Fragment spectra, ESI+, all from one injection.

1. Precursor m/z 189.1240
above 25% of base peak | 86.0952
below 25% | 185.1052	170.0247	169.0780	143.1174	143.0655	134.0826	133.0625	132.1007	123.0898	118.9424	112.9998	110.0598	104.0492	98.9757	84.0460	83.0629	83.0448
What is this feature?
Likely formula C8H16N2O3 ([M+H]+, ion C8H17N2O3+). Likely class: Carboxylic acids and derivatives. Confidence 0.90. RT = 0.6 min.
Annotated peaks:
- 143.1174 C7H15N2O+ (CH2O2 lost)
- 134.0826 C5H12NO3+ (C3H5N lost)
- 133.0625 C4H9N2O3+ (C4H8 lost)
- 132.1007 C6H14NO2+ (C2H3NO lost)
- 123.0898 C7H11N2+ (CH6O3 lost)
- 110.0598 C6H8NO+ (C2H9NO2 lost)
- 104.0492 C7H6N+ (CH11NO3 lost)
- 86.0952 C5H12N+
- 84.0460 C4H6NO+

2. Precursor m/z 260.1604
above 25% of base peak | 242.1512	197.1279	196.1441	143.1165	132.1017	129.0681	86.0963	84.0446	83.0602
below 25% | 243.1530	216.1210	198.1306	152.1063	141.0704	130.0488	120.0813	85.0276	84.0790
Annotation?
Likely formula C11H21N3O4 ([M+H]+, ion C11H22N3O4+). Likely class: Carboxylic acids and derivatives. Confidence 0.92. RT = 0.6 min.
Annotated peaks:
- 242.1512 C11H20N3O3+ (H2O lost)
- 216.1210 C10H18NO4+ (CH4N2 lost)
- 197.1279 C10H17N2O2+ (CH5NO2 lost)
- 196.1441 C10H18N3O+ (CH2O2 + H2O lost)
- 152.1063 C9H14NO+
- 143.1165 C7H15N2O+
- 132.1017 C6H14NO2+
- 130.0488 C5H8NO3+
- 129.0681 C10H9+
- 120.0813 C8H10N+
- 86.0963 C5H12N+
- 85.0276 C4H5O2+
- 84.0790 C5H10N+
- 84.0446 C4H6NO+
- 83.0602 C4H7N2+
Possible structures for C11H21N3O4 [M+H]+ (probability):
- Gln-Leu, CC(C)CC(NC(=O)C(N)CCC(N)=O)C(=O)O, p=0.54
- Gln-Ile, CCC(C)C(NC(=O)C(N)CCC(N)=O)C(=O)O, p=0.05
- none of these, p=0.41

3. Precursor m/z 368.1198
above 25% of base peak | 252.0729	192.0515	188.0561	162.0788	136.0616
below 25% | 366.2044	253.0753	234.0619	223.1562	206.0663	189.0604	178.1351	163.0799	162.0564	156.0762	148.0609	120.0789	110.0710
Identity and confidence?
Likely formula C14H17N5O7 ([M+H]+, ion C14H18N5O7+). Likely class: Purine nucleosides. Confidence 0.94. RT = 0.8 min.
Annotated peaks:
- 252.0729 C9H10N5O4+
- 188.0561 C8H6N5O+
- 162.0564 C9H8NO2+
- 156.0762 C6H10N3O2+
- 120.0789 C8H10N+
- 110.0710 C5H8N3+
Possible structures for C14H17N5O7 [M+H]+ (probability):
- O=C(O)CC(Nc1ncnc2c1ncn2C1CC(O)C(CO)O1)C(=O)O (in silico), p=0.21
- none of these, p=0.79

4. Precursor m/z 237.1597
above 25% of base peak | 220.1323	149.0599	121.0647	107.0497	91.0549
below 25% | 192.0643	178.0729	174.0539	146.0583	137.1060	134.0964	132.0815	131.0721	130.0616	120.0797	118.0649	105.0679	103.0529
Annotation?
Tentative composition C13H21N2O2+. Confidence 0.54. RT = 0.9 min.
Annotated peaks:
- 220.1323 C13H18NO2+ (NH3 lost)
- 149.0599 C9H9O2+ (C4H12N2 lost)
- 137.1060 C8H13N2+
- 134.0964 C9H12N+
- 132.0815 C9H10N+
- 121.0647 C8H9O+
- 120.0797 C8H10N+
- 118.0649 C8H8N+
- 107.0497 C7H7O+
- 105.0679 C8H9+
- 103.0529 C8H7+
- 91.0549 C7H7+

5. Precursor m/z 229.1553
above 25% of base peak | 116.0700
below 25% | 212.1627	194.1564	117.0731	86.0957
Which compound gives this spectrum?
Likely formula C11H20N2O3 ([M+H]+, ion C11H21N2O3+). Likely class: Carboxylic acids and derivatives. Confidence 0.92. RT = 1.0 min.
Annotated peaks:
- 116.0700 C5H10NO2+
- 86.0957 C5H12N+

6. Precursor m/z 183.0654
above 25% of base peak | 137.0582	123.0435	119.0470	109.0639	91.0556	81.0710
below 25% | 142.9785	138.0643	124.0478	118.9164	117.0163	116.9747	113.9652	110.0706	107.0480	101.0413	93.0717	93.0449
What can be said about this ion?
Composition C9H11O4+; not identified further. Confidence 1.00. RT = 1.2 min.
Annotated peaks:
- 137.0582 C8H9O2+ (CH2O2 lost)
- 123.0435 C7H7O2+ (C2H4O2 lost)
- 117.0163 C4H5O4+ (C5H6 lost)
- 109.0639 C7H9O+ (C2H2O3 lost)
- 107.0480 C7H7O+ (C2H4O3 lost)
- 91.0556 C7H7+ (C2H4O4 lost)
- 81.0710 C6H9+

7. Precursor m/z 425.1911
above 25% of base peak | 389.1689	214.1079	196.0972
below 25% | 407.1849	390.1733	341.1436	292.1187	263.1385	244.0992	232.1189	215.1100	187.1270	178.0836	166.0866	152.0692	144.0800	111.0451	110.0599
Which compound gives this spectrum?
Likely formula C20H28N2O8 ([M+H]+, ion C20H29N2O8+). Likely class: Carboxylic acids and derivatives. Confidence 0.93. RT = 1.3 min.
Annotated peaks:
- 407.1849 C20H27N2O7+ (H2O lost)
- 389.1689 C20H25N2O6+ (2 H2O lost)
- 292.1187 C15H18NO5+
- 263.1385 C14H19N2O3+
- 232.1189 C10H18NO5+
- 214.1079 C10H16NO4+
- 196.0972 C10H14NO3+
- 166.0866 C9H12NO2+
- 152.0692 C8H10NO2+
- 144.0800 C10H10N+
- 111.0451 C6H7O2+
- 110.0599 C6H8NO+
Possible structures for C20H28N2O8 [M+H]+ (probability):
- O=C(O)C(Cc1ccccc1)NC(=O)C1CCCN1CC(=O)C(O)C(O)C(O)CO (in silico), p=0.18
- O=C(O)C(Cc1ccccc1)NC(=O)C1CCCN1CC1(O)OC(CO)C(O)C1O (in silico), p=0.06
- none of these, p=0.76

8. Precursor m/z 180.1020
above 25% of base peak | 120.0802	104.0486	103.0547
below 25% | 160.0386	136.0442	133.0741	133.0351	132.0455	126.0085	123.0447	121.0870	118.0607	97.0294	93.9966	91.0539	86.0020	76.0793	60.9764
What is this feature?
Likely formula C10H13NO2 ([M+H]+, ion C10H14NO2+). Confidence 0.90. RT = 1.4 min.
Annotated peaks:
- 132.0455 C8H6NO+ (C2H8O lost)
- 123.0447 C7H7O2+ (C3H7N lost)
- 120.0802 C8H10N+ (C2H4O2 lost)
- 104.0486 C7H6N+ (C3H8O2 lost)
- 103.0547 C8H7+ (C2H7NO2 lost)
- 97.0294 C5H5O2+ (C5H9N lost)
- 91.0539 C7H7+ (C3H7NO2 lost)
Possible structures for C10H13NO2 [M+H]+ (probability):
- Methyl l-phenylalaninate, COC(=O)C(N)Cc1ccccc1, p=0.10
- none of these, p=0.90

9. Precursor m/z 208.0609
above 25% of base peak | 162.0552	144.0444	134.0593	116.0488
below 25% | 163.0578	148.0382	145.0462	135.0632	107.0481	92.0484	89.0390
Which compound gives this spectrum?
Level 3: related to the [M+H]+ ion of 2-oxo-1,2,3,4-tetrahydroquinoline-4-carboxylic acid, O=C1CC(C(=O)O)c2ccccc2N1, with +O (+15.9949 Da). Formula C10H9NO4, [M+H]+. Treat the relationship as a lead only. RT = 2.0 min.
Annotated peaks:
- 162.0552 C9H8NO2+ (CH2O2 lost)
- 148.0382 C8H6NO2+ (C2H4O2 lost)
- 144.0444 C9H6NO+ (CH2O2 + H2O lost)
- 134.0593 C8H8NO+ (C2H2O3 lost)
- 107.0481 C7H7O+

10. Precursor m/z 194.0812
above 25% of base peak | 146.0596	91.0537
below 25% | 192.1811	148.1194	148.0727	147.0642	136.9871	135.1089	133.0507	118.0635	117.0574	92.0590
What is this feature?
Likely formula C10H11NO3 ([M+H]+, ion C10H12NO3+). Confidence 0.90. RT = 2.1 min.
Annotated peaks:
- 146.0596 C9H8NO+ (CH4O2 lost)
- 118.0635 C8H8N+ (C2H4O3 lost)
- 91.0537 C7H7+

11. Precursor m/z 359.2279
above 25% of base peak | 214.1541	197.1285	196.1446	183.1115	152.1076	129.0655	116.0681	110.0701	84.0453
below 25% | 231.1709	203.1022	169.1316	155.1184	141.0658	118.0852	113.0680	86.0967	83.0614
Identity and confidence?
Likely formula C16H30N4O5 ([M+H]+, ion C16H31N4O5+). Confidence 0.91. RT = 2.3 min.
Annotated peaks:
- 231.1709 C11H23N2O3+
- 214.1541 C10H20N3O2+
- 203.1022 C8H15N2O4+
- 197.1285 C10H17N2O2+
- 196.1446 C10H18N3O+
- 183.1115 C9H15N2O2+
- 169.1316 C9H17N2O+
- 155.1184 C8H15N2O+
- 152.1076 C9H14NO+
- 141.0658 C6H9N2O2+
- 129.0655 C5H9N2O2+
- 118.0852 C5H12NO2+
- 110.0701 C5H8N3+
- 86.0967 C5H12N+
- 84.0453 C4H6NO+
- 83.0614 C4H7N2+
Possible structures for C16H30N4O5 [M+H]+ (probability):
- Gln-Leu-Val, CC(C)CC(NC(=O)C(N)CCC(N)=O)C(=O)NC(C(=O)O)C(C)C, p=0.14
- Gln-Ile-Val, CCC(C)C(NC(=O)C(N)CCC(N)=O)C(=O)NC(C(=O)O)C(C)C, p=0.04
- none of these, p=0.82

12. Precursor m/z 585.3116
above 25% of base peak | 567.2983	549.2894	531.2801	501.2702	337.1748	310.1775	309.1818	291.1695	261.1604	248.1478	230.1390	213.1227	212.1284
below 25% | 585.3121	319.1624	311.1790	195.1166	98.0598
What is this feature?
Likely formula C27H44N4O10 ([M+H]+, ion C27H45N4O10+). Likely class: Carboxylic acids and derivatives. Confidence 0.93. RT = 2.4 min.
Annotated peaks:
- 585.3121 C27H45N4O10+ (precursor)
- 567.2983 C27H43N4O9+ (H2O lost)
- 549.2894 C27H41N4O8+ (2 H2O lost)
- 531.2801 C27H39N4O7+ (3 H2O lost)
- 291.1695 C16H23N2O3+
- 248.1478 C11H22NO5+
- 230.1390 C11H20NO4+
- 213.1227 C10H17N2O3+
- 212.1284 C11H18NO3+
- 195.1166 C15H15+
- 98.0598 C5H8NO+
Possible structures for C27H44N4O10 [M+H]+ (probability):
- CC(C)CC(NCC(=O)C(O)C(O)C(O)CO)C(=O)N1CCCC1C(=O)N1CCCC1C(=O)N1CCCC1C(=O)O (in silico), p=0.15
- CCC(C)C(NCC(=O)C(O)C(O)C(O)CO)C(=O)N1CCCC1C(=O)N1CCCC1C(=O)N1CCCC1C(=O)O (in silico), p=0.05
- none of these, p=0.80

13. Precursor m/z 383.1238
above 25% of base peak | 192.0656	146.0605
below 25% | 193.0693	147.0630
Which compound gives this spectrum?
Composition C20H19N2O6+; not identified further. Confidence 0.98. RT = 2.5 min.
Annotated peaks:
- 192.0656 C10H10NO3+
- 146.0605 C9H8NO+

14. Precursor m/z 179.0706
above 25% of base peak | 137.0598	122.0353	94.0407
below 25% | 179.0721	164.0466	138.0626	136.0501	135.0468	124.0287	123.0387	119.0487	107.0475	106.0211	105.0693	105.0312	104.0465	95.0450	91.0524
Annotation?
Composition C10H11O3+; not identified further. Confidence 1.00. RT = 2.9 min.
Annotated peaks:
- 179.0721 C10H11O3+ (precursor)
- 137.0598 C8H9O2+ (C2H2O lost)
- 119.0487 C8H7O+ (C2H4O2 lost)
- 107.0475 C7H7O+ (C3H4O2 lost)
- 105.0693 C8H9+ (C2H2O3 lost)
- 91.0524 C7H7+ (C3H4O3 lost)

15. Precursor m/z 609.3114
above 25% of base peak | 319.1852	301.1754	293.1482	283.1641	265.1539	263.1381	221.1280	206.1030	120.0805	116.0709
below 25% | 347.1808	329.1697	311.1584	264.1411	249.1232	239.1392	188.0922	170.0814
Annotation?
Likely formula C29H44N4O10 ([M+H]+, ion C29H45N4O10+). Likely class: Carboxylic acids and derivatives. Confidence 0.91. RT = 3.4 min.
Annotated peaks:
- 319.1852 C14H27N2O6+
- 301.1754 C14H25N2O5+
- 265.1539 C14H21N2O3+
- 263.1381 C14H19N2O3+
- 249.1232 C13H17N2O3+
- 239.1392 C12H19N2O3+
- 221.1280 C12H17N2O2+
- 206.1030 C8H16NO5+
- 188.0922 C8H14NO4+
- 170.0814 C8H12NO3+
- 120.0805 C8H10N+
- 116.0709 C5H10NO2+

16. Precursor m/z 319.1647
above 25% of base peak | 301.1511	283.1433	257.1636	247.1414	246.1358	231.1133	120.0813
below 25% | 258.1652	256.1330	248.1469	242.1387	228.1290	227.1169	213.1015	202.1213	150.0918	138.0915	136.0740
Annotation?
Tentative composition C17H23N2O4+. Confidence 0.71. RT = 3.5 min.
Annotated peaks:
- 301.1511 C17H21N2O3+ (H2O lost)
- 283.1433 C17H19N2O2+ (2 H2O lost)
- 257.1636 C16H21N2O+ (CH2O3 lost)
- 256.1330 C16H18NO2+ (CH5NO2 lost)
- 242.1387 C12H20NO4+ (C5H3N lost)
- 231.1133 C13H15N2O2+ (C4H8O2 lost)
- 227.1169 C14H15N2O+ (C3H8O3 lost)
- 213.1015 C13H13N2O+
- 202.1213 C13H16NO+
- 150.0918 C9H12NO+
- 138.0915 C8H12NO+
- 136.0740 C8H10NO+
- 120.0813 C8H10N+

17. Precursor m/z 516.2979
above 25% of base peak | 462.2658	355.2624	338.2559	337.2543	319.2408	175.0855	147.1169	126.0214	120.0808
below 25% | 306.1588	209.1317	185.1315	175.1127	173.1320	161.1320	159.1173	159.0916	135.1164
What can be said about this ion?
C26H45NO7S, [M+H]+: taurohyocholic acid or an isomer (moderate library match). CC(CCC(=O)NCCS(=O)(=O)O)C1CCC2C3C(O)C(O)C4CC(O)CCC4(C)C3CCC12C. Belongs to Lipids and lipid-like molecules / Steroids and steroid derivatives. RT = 4.0 min.
Annotated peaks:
- 462.2658 C26H40NO4S+ (3 H2O lost)
- 319.2408 C24H31+
- 209.1317 C16H17+
- 185.1315 C14H17+
- 175.1127 C12H15O+
- 173.1320 C13H17+
- 161.1320 C12H17+
- 159.1173 C12H15+
- 147.1169 C11H15+
- 135.1164 C10H15+
- 126.0214 C2H8NO3S+

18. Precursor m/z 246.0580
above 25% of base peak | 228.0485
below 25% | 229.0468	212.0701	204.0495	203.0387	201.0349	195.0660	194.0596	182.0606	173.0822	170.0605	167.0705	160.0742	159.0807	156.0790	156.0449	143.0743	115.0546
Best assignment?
Likely formula C13H11NO2S ([M+H]+, ion C13H12NO2S+). Confidence 0.90. RT = 4.2 min.
Annotated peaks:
- 228.0485 C13H10NOS+ (H2O lost)
- 212.0701 C13H10NO2+ (H2S lost)
- 204.0495 C11H10NOS+ (C2H2O lost)
- 201.0349 C12H9OS+ (CH3NO lost)
- 194.0596 C13H8NO+ (H4OS lost)
- 182.0606 C12H8NO+ (CH4OS lost)
- 170.0605 C11H8NO+ (C2H4OS lost)
- 160.0742 C10H10NO+ (C3H2OS lost)
- 159.0807 C11H11O+ (C2HNOS lost)
- 156.0790 C11H10N+ (C2H2O2S lost)
- 156.0449 C10H6NO+ (C3H6OS lost)
- 115.0546 C9H7+

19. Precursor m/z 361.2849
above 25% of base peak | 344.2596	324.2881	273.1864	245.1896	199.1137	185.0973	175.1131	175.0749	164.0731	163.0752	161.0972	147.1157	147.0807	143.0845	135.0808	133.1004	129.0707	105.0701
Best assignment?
Composition C22H37N2O2+; not identified further. Confidence 0.96. RT = 4.9 min.
Annotated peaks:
- 344.2596 C22H34NO2+ (NH3 lost)
- 273.1864 C18H25O2+ (C4H12N2 lost)
- 245.1896 C17H25O+
- 185.0973 C13H13O+
- 175.1131 C12H15O+
- 175.0749 C11H11O2+
- 163.0752 C10H11O2+
- 161.0972 C11H13O+
- 147.1157 C11H15+
- 147.0807 C10H11O+
- 143.0845 C11H11+
- 135.0808 C9H11O+
- 133.1004 C10H13+
- 129.0707 C10H9+
- 105.0701 C8H9+

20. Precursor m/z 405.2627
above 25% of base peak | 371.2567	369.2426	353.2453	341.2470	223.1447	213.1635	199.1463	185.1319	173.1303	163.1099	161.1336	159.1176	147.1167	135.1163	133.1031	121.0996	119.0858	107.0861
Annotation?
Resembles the [M+H]+ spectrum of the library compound (CC(CCC(=O)O)C1CCC2C3CC(=O)C4CC(=O)CCC4(C)C3CCC12C, m/z 389.2686); the precursor differs by +O. Ion C24H37O5+, neutral C24H36O5. The scaffold is a hypothesis. RT = 5.2 min.
Annotated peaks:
- 369.2426 C24H33O3+ (2 H2O lost)
- 213.1635 C16H21+
- 199.1463 C15H19+
- 185.1319 C14H17+
- 173.1303 C13H17+
- 163.1099 C11H15O+
- 161.1336 C12H17+
- 159.1176 C12H15+
- 147.1167 C11H15+
- 135.1163 C10H15+
- 121.0996 C9H13+
- 119.0858 C9H11+
- 107.0861 C8H11+

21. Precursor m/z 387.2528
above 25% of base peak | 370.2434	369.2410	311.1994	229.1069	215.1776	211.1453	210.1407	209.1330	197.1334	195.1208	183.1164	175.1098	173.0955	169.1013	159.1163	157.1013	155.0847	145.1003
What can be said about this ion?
Tentative composition C24H35O4+. Confidence 0.69. RT = 5.4 min.
Annotated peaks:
- 369.2410 C24H33O3+ (H2O lost)
- 311.1994 C21H27O2+ (C3H8O2 lost)
- 215.1776 C16H23+
- 209.1330 C16H17+
- 197.1334 C15H17+
- 183.1164 C14H15+
- 175.1098 C12H15O+
- 173.0955 C12H13O+
- 169.1013 C13H13+
- 159.1163 C12H15+
- 157.1013 C12H13+
- 155.0847 C12H11+
- 145.1003 C11H13+

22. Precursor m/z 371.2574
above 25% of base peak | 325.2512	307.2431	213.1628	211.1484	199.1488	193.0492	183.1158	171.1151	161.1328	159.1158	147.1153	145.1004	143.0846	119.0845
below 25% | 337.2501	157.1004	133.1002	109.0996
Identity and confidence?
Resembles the [M+H-H2O]+ spectrum of 12-Ketolithocholic acid (CC(CCC(=O)O)C1CCC2C3CCC4CC(O)CCC4(C)C3CC(=O)C12C, m/z 373.2737); the precursor differs by -H2. That gives C24H35O3+. The formula is firmer than the structure. RT = 5.8 min.
Annotated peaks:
- 325.2512 C23H33O+ (CH2O2 lost)
- 307.2431 C23H31+ (CH2O2 + H2O lost)
- 213.1628 C16H21+
- 211.1484 C16H19+
- 199.1488 C15H19+
- 183.1158 C14H15+
- 171.1151 C13H15+
- 161.1328 C12H17+
- 159.1158 C12H15+
- 157.1004 C12H13+
- 147.1153 C11H15+
- 145.1004 C11H13+
- 143.0846 C11H11+
- 133.1002 C10H13+
- 119.0845 C9H11+
- 109.0996 C8H13+

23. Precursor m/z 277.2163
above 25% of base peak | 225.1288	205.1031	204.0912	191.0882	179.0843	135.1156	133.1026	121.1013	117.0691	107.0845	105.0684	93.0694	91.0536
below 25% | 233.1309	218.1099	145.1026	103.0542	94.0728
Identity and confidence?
Composition C18H29O2+; not identified further. Confidence 0.94. RT = 6.3 min.
Annotated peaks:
- 145.1026 C11H13+
- 135.1156 C10H15+
- 133.1026 C10H13+
- 121.1013 C9H13+
- 117.0691 C9H9+
- 107.0845 C8H11+
- 105.0684 C8H9+
- 103.0542 C8H7+
- 93.0694 C7H9+
- 91.0536 C7H7+

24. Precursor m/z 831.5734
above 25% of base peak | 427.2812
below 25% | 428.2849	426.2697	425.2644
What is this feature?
Composition C50H80NaO8+; not identified further. Confidence 0.98. RT = 6.5 min

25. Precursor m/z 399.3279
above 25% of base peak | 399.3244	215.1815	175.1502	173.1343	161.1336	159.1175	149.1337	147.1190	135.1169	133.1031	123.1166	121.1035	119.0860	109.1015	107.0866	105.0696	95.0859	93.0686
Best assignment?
Composition C27H43O2+; not identified further. Likely class: Steroids and steroid derivatives. Confidence 1.00. RT = 6.9 min.
Annotated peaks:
- 399.3244 C27H43O2+ (precursor)
- 215.1815 C16H23+
- 173.1343 C13H17+
- 161.1336 C12H17+
- 159.1175 C12H15+
- 149.1337 C11H17+
- 135.1169 C10H15+
- 123.1166 C9H15+
- 119.0860 C9H11+
- 109.1015 C8H13+
- 107.0866 C8H11+
- 105.0696 C8H9+
- 95.0859 C7H11+
- 93.0686 C7H9+

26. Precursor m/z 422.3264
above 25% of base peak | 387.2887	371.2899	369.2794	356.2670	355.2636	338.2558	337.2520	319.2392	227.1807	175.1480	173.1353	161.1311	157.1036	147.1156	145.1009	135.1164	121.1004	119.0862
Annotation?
Likely formula C25H40O4 ([M+NH4]+, ion C25H44NO4+). Likely class: Steroids and steroid derivatives. Confidence 0.93. RT = 7.1 min.
Annotated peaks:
- 387.2887 C25H39O3+ (H2O + NH3 lost)
- 369.2794 C25H37O2+ (2 H2O + NH3 lost)
- 355.2636 C24H35O2+ (CH9NO2 lost)
- 337.2520 C24H33O+ (CH11NO3 lost)
- 319.2392 C24H31+
- 227.1807 C17H23+
- 175.1480 C13H19+
- 161.1311 C12H17+
- 147.1156 C11H15+
- 145.1009 C11H13+
- 135.1164 C10H15+
- 121.1004 C9H13+
- 119.0862 C9H11+
Possible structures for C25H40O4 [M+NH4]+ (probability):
- COC(=O)CCC(C)C1CCC2C3CCC4CC(=O)CCC4(C)C3CC(O)C12C, p=0.22
- COC(=O)CCC(C)C1CCC2C3CCC4CC(O)CCC4(C)C3C3OC3C12C, p=0.07
- COC(=O)CCC(C)C1CCC2C3CCC4CC(O)CCC4(C)C34OC4CC12C, p=0.05
- 7b-Hydroxy-3-oxo-5b-cholan-24-oate, COC(=O)CCC(C)C1CCC2C3C(O)CC4CC(=O)CCC4(C)C3CCC12C, p=0.05
- none of these, p=0.61

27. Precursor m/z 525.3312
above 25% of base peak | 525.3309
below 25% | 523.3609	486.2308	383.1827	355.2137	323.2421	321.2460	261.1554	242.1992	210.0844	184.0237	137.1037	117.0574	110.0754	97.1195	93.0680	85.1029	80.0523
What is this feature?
No annotation. RT = 7.4 min

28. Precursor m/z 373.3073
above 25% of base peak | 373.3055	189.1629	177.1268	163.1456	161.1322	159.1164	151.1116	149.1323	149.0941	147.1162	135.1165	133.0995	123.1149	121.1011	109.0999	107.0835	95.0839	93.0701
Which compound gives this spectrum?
Composition C25H41O2+; not identified further. Likely class: Steroids and steroid derivatives. Confidence 1.00. RT = 8.1 min.
Annotated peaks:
- 373.3055 C25H41O2+ (precursor)
- 189.1629 C14H21+
- 177.1268 C12H17O+
- 161.1322 C12H17+
- 159.1164 C12H15+
- 151.1116 C10H15O+
- 149.1323 C11H17+
- 149.0941 C10H13O+
- 147.1162 C11H15+
- 135.1165 C10H15+
- 133.0995 C10H13+
- 123.1149 C9H15+
- 121.1011 C9H13+
- 109.0999 C8H13+
- 107.0835 C8H11+
- 95.0839 C7H11+
- 93.0701 C7H9+
Possible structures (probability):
- COC(=O)CCC(C)C1CCC2C3CCC4CC(O)CCC4(C)C3CCC12C as [M+H-H2O]+, p=0.38
- COC(=O)CCC(C)C1CCC2C3CCC4CCCCC4(C)C3=CCC12C as [M+H]+, p=0.07
- COC(=O)CCC(C)C1CCC2C3CCC4CCC(O)CC4(C)C3CCC12C as [M+H-H2O]+, p=0.03
- CC(CCC(=O)OCO)C1CCC2C3CCC4CCCCC4(C)C3CCC12C as [M+H-H2O]+, p=0.03
- COC(=O)CCC(C)C1CCC2C3CCC4(O)CCCCC4(C)C3CCC12C as [M+H-H2O]+, p=0.03
- none of these, p=0.46

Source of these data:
Organism: Mus musculus
Acquired on: maXis
Study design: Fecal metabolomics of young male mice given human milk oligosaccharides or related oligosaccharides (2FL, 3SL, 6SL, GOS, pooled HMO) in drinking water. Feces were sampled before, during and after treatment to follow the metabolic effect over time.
Treatment stage: Treatment
Material: feces
Method: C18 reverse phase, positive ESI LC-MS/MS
Treatment: drinking water only (control)
Time: day of treatment: d5
MassIVE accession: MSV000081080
